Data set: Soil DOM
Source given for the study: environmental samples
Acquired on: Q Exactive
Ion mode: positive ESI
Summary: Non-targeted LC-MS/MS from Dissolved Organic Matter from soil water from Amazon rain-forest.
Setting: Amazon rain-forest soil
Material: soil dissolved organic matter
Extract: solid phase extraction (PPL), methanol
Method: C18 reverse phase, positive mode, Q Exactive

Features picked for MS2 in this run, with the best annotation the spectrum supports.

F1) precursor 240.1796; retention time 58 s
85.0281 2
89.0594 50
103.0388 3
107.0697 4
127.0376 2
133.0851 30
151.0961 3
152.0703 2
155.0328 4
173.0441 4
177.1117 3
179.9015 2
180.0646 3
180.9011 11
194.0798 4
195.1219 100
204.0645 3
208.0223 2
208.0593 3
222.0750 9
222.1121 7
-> C10H26NO5+; most likely C10H22O5 as [M+NH4]+. No structure assigned. Likely class: Organooxygen compounds. (p = 0.93).
Ranked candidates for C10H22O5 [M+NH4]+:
  43% 3,6,9,12-Tetraoxatetradecan-1-ol, CCOCCOCCOCCOCCO
  57% other
Annotated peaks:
  195.1219 C8H19O5+ loss of C2H7N
  107.0697 C4H11O3+
  89.0594 C4H9O2+

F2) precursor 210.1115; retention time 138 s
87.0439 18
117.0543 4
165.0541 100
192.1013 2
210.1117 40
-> The ion is C11H16NO3+. (p = 1.00).
Annotated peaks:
  210.1117 precursor
  165.0541 C9H9O3+ loss of C2H7N
  117.0543 C5H9O3+ loss of C6H7N
  87.0439 C4H7O2+

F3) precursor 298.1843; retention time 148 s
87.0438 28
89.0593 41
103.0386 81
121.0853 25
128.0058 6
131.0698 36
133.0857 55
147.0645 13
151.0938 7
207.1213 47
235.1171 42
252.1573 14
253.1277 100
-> C12H28NO7+; most likely C12H24O7 as [M+NH4]+. No structure assigned. Likely class: Carboxylic acids and derivatives. (p = 0.97).
Ranked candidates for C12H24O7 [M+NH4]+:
  48% CCOC(=O)COCCOCCOCCOCCO
  52% other
Annotated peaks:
  253.1277 C10H21O7+ loss of C2H7N
  235.1171 C10H19O6+ loss of C2H9NO
  207.1213 C9H19O5+ loss of C3H9NO2
  147.0645 C6H11O4+
  133.0857 C6H13O3+
  131.0698 C6H11O3+
  121.0853 C5H13O3+
  103.0386 C4H7O3+
  89.0593 C4H9O2+
  87.0438 C4H7O2+

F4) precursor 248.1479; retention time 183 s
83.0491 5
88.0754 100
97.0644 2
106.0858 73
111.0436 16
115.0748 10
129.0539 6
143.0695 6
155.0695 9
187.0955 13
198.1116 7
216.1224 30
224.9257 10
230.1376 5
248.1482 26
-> C11H22NO5+; most likely C11H21NO5 as [M+H]+. No structure assigned. (p = 1.00).
Ranked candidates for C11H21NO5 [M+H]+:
  8% 7-[bis(2-hydroxyethyl)amino]-7-oxoheptanoic acid, O=C(O)CCCCCC(=O)N(CCO)CCO
  6% O=C(O)CCCCCC(=O)OCCNCCO (in silico)
  86% other
Annotated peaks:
  248.1482 precursor
  230.1376 C11H20NO4+ loss of H2O
  216.1224 C10H18NO4+ loss of CH4O
  198.1116 C10H16NO3+ loss of CH6O2
  187.0955 C9H15O4+ loss of C2H7NO
  155.0695 C8H11O3+ loss of C3H11NO2
  143.0695 C7H11O3+
  129.0539 C6H9O3+
  115.0748 C6H11O2+
  111.0436 C6H7O2+
  106.0858 C4H12NO2+
  88.0754 C4H10NO+
  83.0491 C5H7O+

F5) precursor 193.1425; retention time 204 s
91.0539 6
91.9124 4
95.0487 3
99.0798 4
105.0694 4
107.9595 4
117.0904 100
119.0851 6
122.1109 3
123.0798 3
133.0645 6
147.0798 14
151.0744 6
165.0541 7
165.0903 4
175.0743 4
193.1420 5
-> C9H21O4+; most likely C9H20O4 as [M+H]+. No structure assigned. (p = 0.95).
Annotated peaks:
  193.1420 precursor
  117.0904 C6H13O2+ loss of C3H8O2
  105.0694 C8H9+ loss of CH12O4
  99.0798 C6H11O+ loss of C3H10O3
  91.0539 C7H7+

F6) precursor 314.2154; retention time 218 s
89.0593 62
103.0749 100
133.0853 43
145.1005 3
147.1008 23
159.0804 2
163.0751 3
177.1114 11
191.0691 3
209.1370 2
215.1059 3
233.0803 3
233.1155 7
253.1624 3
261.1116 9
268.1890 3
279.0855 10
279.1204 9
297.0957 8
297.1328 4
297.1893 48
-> C13H32NO7+; most likely C13H28O7 as [M+NH4]+. No structure assigned. (p = 0.98).
Ranked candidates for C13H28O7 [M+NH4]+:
  46% hexaethylene glycol monomethyl ether, COCCOCCOCCOCCOCCOCCO
  54% other
Annotated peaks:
  297.1893 C13H29O7+ loss of NH3
  147.1008 C7H15O3+
  133.0853 C6H13O3+
  103.0749 C5H11O2+
  89.0593 C4H9O2+

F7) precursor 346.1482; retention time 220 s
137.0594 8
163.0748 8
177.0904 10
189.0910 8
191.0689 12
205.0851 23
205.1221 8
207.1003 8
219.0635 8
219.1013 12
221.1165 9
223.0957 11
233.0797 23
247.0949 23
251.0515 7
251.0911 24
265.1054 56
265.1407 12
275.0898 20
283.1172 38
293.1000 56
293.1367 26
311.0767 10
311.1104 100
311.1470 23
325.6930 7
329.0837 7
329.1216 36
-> The ion is C15H24NO8+. (p = 1.00).
Annotated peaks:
  329.1216 C15H21O8+ loss of NH3
  311.1104 C15H19O7+ loss of H2O + NH3
  293.1000 C15H17O6+ loss of 2 H2O + NH3
  283.1172 C14H19O6+ loss of CH5NO2
  275.0898 C15H15O5+ loss of H9NO3
  265.1054 C14H17O5+ loss of CH7NO3
  251.0911 C13H15O5+ loss of C2H9NO3
  247.0949 C14H15O4+ loss of CH9NO4
  233.0797 C13H13O4+
  223.0957 C12H15O4+
  221.1165 C13H17O3+
  219.1013 C13H15O3+
  219.0635 C12H11O4+
  207.1003 C12H15O3+
  205.1221 C13H17O2+
  205.0851 C12H13O3+
  189.0910 C12H13O2+
  177.0904 C11H13O2+
  163.0748 C10H11O2+
  137.0594 C8H9O2+

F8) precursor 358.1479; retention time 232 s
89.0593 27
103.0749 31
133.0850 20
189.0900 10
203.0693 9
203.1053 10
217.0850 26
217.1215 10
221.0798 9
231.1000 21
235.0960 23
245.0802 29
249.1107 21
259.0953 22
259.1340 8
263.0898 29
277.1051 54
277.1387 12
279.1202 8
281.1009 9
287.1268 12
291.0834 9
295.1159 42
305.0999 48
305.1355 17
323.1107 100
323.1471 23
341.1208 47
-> C16H24NO8+; most likely C16H20O8 as [M+NH4]+. No structure assigned. (p = 0.96).
Annotated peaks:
  341.1208 C16H21O8+ loss of NH3
  323.1107 C16H19O7+ loss of H2O + NH3
  305.0999 C16H17O6+ loss of 2 H2O + NH3
  295.1159 C15H19O6+ loss of CH5NO2
  281.1009 C14H17O6+ loss of C2H7NO2
  277.1051 C15H17O5+ loss of CH7NO3
  263.0898 C14H15O5+ loss of C2H9NO3
  259.0953 C15H15O4+ loss of CH9NO4
  249.1107 C14H17O4+
  245.0802 C14H13O4+
  235.0960 C13H15O4+
  231.1000 C14H15O3+
  221.0798 C12H13O4+
  217.1215 C14H17O2+
  217.0850 C13H13O3+
  203.1053 C13H15O2+
  189.0900 C12H13O2+
  133.0850 C6H13O3+
  103.0749 C5H11O2+
  89.0593 C4H9O2+

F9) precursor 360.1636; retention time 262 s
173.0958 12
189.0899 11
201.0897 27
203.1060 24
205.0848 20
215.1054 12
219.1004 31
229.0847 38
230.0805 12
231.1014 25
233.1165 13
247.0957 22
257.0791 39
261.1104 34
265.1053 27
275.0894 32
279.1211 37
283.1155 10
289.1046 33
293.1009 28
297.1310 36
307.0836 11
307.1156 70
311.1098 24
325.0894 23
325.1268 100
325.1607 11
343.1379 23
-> C16H26NO8+; most likely C16H22O8 as [M+NH4]+. No structure assigned. (p = 0.96).
Annotated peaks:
  343.1379 C16H23O8+ loss of NH3
  325.1268 C16H21O7+ loss of H2O + NH3
  307.1156 C16H19O6+ loss of 2 H2O + NH3
  293.1009 C15H17O6+ loss of CH9NO2
  283.1155 C14H19O6+ loss of C2H7NO2
  279.1211 C15H19O5+ loss of CH7NO3
  275.0894 C15H15O5+ loss of CH11NO3
  265.1053 C14H17O5+ loss of C2H9NO3
  261.1104 C15H17O4+ loss of CH9NO4
  257.0791 C15H13O4+
  247.0957 C14H15O4+
  233.1165 C14H17O3+
  231.1014 C14H15O3+
  230.0805 C13H12NO3+
  229.0847 C14H13O3+
  219.1004 C13H15O3+
  215.1054 C14H15O2+
  203.1060 C13H15O2+
  201.0897 C13H13O2+
  189.0899 C12H13O2+
  173.0958 C12H13O+

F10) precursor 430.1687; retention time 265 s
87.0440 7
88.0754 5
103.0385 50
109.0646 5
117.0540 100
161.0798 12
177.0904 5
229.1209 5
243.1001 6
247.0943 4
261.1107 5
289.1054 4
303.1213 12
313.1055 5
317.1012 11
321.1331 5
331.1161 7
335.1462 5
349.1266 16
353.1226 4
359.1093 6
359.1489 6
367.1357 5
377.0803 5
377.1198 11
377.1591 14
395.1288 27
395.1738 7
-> C19H28NO10+; most likely C19H24O10 as [M+NH4]+. No structure assigned. (p = 0.93).
Annotated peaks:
  353.1226 C17H21O8+ loss of C2H7NO2
  349.1266 C18H21O7+ loss of CH7NO3
  331.1161 C18H19O6+ loss of CH9NO4
  317.1012 C17H17O6+
  313.1055 C18H17O5+
  303.1213 C17H19O5+
  289.1054 C16H17O5+
  261.1107 C15H17O4+
  229.1209 C15H17O2+
  177.0904 C11H13O2+
  161.0798 C7H13O4+
  117.0540 C5H9O3+
  109.0646 C7H9O+
  103.0385 C4H7O3+
  87.0440 C4H7O2+

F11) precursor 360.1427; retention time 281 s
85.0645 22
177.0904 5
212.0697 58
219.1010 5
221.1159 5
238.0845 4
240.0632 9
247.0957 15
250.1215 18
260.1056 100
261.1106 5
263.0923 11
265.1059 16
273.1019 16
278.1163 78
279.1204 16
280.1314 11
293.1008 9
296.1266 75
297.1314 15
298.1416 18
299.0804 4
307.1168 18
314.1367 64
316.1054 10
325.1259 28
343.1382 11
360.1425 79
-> C19H22NO6+; most likely C19H21NO6 as [M+H]+. No structure assigned. (p = 0.89).
Annotated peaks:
  360.1425 precursor
  314.1367 C18H20NO4+ loss of CH2O2
  307.1168 C16H19O6+ loss of C3H3N
  298.1416 C18H20NO3+ loss of CH2O3
  296.1266 C18H18NO3+ loss of CH2O2 + H2O
  293.1008 C15H17O6+ loss of C4H5N
  280.1314 C18H18NO2+ loss of CH4O4
  278.1163 C18H16NO2+ loss of CH6O4
  265.1059 C14H17O5+ loss of C5H5NO
  263.0923 C17H13NO2+•
  260.1056 C18H14NO+
  250.1215 C17H16NO+
  247.0957 C14H15O4+
  238.0845 C15H12NO2+
  221.1159 C13H17O3+
  219.1010 C13H15O3+
  212.0697 C13H10NO2+
  177.0904 C11H13O2+
  85.0645 C5H9O+

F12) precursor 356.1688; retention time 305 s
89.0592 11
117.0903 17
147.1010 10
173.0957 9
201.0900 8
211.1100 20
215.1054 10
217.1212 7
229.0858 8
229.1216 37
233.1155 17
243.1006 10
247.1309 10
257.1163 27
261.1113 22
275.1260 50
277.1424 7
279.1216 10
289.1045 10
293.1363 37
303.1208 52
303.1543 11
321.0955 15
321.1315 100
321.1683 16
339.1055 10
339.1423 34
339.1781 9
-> C17H26NO7+; most likely C17H22O7 as [M+NH4]+. No structure assigned. (p = 0.95).
Annotated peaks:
  339.1423 C17H23O7+ loss of NH3
  321.1315 C17H21O6+ loss of H2O + NH3
  303.1208 C17H19O5+ loss of 2 H2O + NH3
  293.1363 C16H21O5+ loss of CH5NO2
  279.1216 C15H19O5+ loss of C2H7NO2
  277.1424 C16H21O4+ loss of CH5NO3
  275.1260 C16H19O4+ loss of CH7NO3
  261.1113 C15H17O4+ loss of C2H9NO3
  257.1163 C16H17O3+ loss of CH9NO4
  247.1309 C15H19O3+
  243.1006 C15H15O3+
  233.1155 C14H17O3+
  229.1216 C15H17O2+
  229.0858 C14H13O3+
  217.1212 C14H17O2+
  215.1054 C14H15O2+
  211.1100 C15H15O+
  173.0957 C12H13O+
  147.1010 C7H15O3+
  117.0903 C6H13O2+
  89.0592 C4H9O2+

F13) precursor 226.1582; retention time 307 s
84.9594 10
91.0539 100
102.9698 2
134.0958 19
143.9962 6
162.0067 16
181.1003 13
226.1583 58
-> The ion is C16H20N+. Likely class: Benzene and substituted derivatives. (p = 1.00).
Annotated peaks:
  226.1583 precursor
  181.1003 C14H13+ loss of C2H7N
  134.0958 C9H12N+ loss of C7H8
  91.0539 C7H7+

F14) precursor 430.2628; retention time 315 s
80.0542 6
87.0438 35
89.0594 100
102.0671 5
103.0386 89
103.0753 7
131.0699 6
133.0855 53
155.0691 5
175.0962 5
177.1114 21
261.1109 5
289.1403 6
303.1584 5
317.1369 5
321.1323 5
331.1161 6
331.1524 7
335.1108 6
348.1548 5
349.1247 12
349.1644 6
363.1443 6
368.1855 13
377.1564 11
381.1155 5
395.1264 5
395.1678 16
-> C18H40NO10+; most likely C18H36O10 as [M+NH4]+. No structure assigned. (p = 0.91).
Annotated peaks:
  177.1114 C8H17O4+
  175.0962 C8H15O4+
  155.0691 C8H11O3+
  133.0855 C6H13O3+
  131.0699 C6H11O3+
  103.0753 C5H11O2+
  103.0386 C4H7O3+
  89.0594 C4H9O2+
  87.0438 C4H7O2+

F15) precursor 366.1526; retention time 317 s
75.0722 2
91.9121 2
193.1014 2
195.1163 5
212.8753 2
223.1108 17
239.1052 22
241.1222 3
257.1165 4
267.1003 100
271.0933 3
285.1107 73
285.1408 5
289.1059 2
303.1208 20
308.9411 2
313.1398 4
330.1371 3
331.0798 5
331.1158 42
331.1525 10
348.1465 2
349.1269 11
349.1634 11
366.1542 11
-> C18H24NO7+; most likely C18H20O7 as [M+NH4]+. No structure assigned. (p = 0.99).
Annotated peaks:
  366.1542 precursor
  349.1269 C18H21O7+ loss of NH3
  331.1158 C18H19O6+ loss of H2O + NH3
  303.1208 C17H19O5+ loss of CH5NO2
  285.1107 C17H17O4+ loss of CH7NO3
  267.1003 C17H15O3+ loss of CH9NO4
  239.1052 C16H15O2+
  223.1108 C16H15O+
  195.1163 C15H15+

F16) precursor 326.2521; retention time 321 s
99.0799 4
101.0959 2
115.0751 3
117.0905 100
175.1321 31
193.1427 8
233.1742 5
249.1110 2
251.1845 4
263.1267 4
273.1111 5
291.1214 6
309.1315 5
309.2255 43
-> C15H36NO6+; most likely C15H32O6 as [M+NH4]+. No structure assigned. Likely class: Organooxygen compounds. (p = 0.99).
Annotated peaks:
  309.2255 C15H33O6+ loss of NH3
  251.1845 C12H27O5+ loss of C3H9NO
  233.1742 C12H25O4+ loss of C3H11NO2
  193.1427 C9H21O4+
  175.1321 C9H19O3+
  117.0905 C6H13O2+
  99.0799 C6H11O+

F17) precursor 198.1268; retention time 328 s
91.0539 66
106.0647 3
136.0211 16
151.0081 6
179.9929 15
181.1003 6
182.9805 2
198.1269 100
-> The ion is C14H16N+. (p = 1.00).
Annotated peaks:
  198.1269 precursor
  181.1003 C14H13+ loss of NH3
  106.0647 C7H8N+ loss of C7H8
  91.0539 C7H7+

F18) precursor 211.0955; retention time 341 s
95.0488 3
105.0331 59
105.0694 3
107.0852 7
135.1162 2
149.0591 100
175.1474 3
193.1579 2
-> C11H15O4+; most likely C11H14O4 as [M+H]+. No structure assigned. Likely class: Benzene and substituted derivatives. (p = 0.96).
Ranked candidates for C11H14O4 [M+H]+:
  37% 2-(2-Hydroxyethoxy)ethyl benzoate, O=C(OCCOCCO)c1ccccc1
  63% other
Annotated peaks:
  149.0591 C9H9O2+ loss of C2H6O2
  107.0852 C8H11+
  105.0331 C7H5O+

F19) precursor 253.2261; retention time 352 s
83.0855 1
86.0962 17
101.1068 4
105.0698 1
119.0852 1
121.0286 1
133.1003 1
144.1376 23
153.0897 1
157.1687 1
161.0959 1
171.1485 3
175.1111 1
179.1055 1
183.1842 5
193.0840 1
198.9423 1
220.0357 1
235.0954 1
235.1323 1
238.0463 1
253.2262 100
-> The ion is C15H29N2O+. (p = 0.92).
Annotated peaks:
  253.2262 precursor
  183.1842 C11H23N2+ loss of C4H6O
  171.1485 C9H19N2O+ loss of C6H10
  144.1376 C8H18NO+
  101.1068 C5H13N2+
  86.0962 C5H12N+

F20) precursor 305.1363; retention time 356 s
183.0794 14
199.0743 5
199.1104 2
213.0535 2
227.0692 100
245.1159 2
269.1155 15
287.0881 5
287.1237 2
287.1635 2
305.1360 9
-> Level 4: C17H20O5 | [M+H]+.
Annotated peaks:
  305.1360 precursor
  269.1155 C17H17O3+ loss of 2 H2O
  227.0692 C14H11O3+ loss of C3H10O2
  199.0743 C13H11O2+
  183.0794 C13H11O+

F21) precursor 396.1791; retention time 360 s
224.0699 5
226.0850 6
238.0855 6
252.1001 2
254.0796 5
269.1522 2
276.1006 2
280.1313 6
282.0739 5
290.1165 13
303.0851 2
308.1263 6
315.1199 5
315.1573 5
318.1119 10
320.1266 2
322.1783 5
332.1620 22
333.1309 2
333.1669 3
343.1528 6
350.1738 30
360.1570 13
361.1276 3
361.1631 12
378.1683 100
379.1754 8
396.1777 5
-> Ion formula probably C23H26NO5+. (p = 0.51).
Annotated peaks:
  396.1777 precursor
  378.1683 C23H24NO4+ loss of H2O
  360.1570 C23H22NO3+ loss of 2 H2O
  350.1738 C22H24NO3+ loss of CH2O2
  343.1528 C20H23O5+ loss of C3H3N
  322.1783 C21H24NO2+ loss of C2H2O3
  318.1119 C20H16NO3+ loss of C3H10O2
  315.1573 C19H23O4+ loss of C4H3NO
  308.1263 C19H18NO3+ loss of C4H8O2
  290.1165 C19H16NO2+
  280.1313 C18H18NO2+
  254.0796 C15H12NO3+
  238.0855 C15H12NO2+
  226.0850 C14H12NO2+
  224.0699 C14H10NO2+

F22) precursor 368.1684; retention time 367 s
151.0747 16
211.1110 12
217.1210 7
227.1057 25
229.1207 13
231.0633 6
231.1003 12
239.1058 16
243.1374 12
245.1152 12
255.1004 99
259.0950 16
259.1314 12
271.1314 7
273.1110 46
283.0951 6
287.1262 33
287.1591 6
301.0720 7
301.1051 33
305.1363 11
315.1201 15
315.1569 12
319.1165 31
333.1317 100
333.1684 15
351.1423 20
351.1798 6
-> The ion is C18H26NO7+. (p = 1.00).
Annotated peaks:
  351.1423 C18H23O7+ loss of NH3
  333.1317 C18H21O6+ loss of H2O + NH3
  319.1165 C17H19O6+ loss of CH7NO
  305.1363 C17H21O5+ loss of CH5NO2
  301.1051 C17H17O5+ loss of CH9NO2
  287.1262 C17H19O4+ loss of CH7NO3
  283.0951 C17H15O4+ loss of CH11NO3
  273.1110 C16H17O4+ loss of C2H9NO3
  271.1314 C17H19O3+ loss of CH7NO4
  259.1314 C16H19O3+
  259.0950 C15H15O4+
  255.1004 C16H15O3+
  243.1374 C16H19O2+
  239.1058 C16H15O2+
  231.1003 C14H15O3+
  229.1207 C15H17O2+
  227.1057 C15H15O2+
  217.1210 C14H17O2+
  211.1110 C15H15O+
  151.0747 C9H11O2+
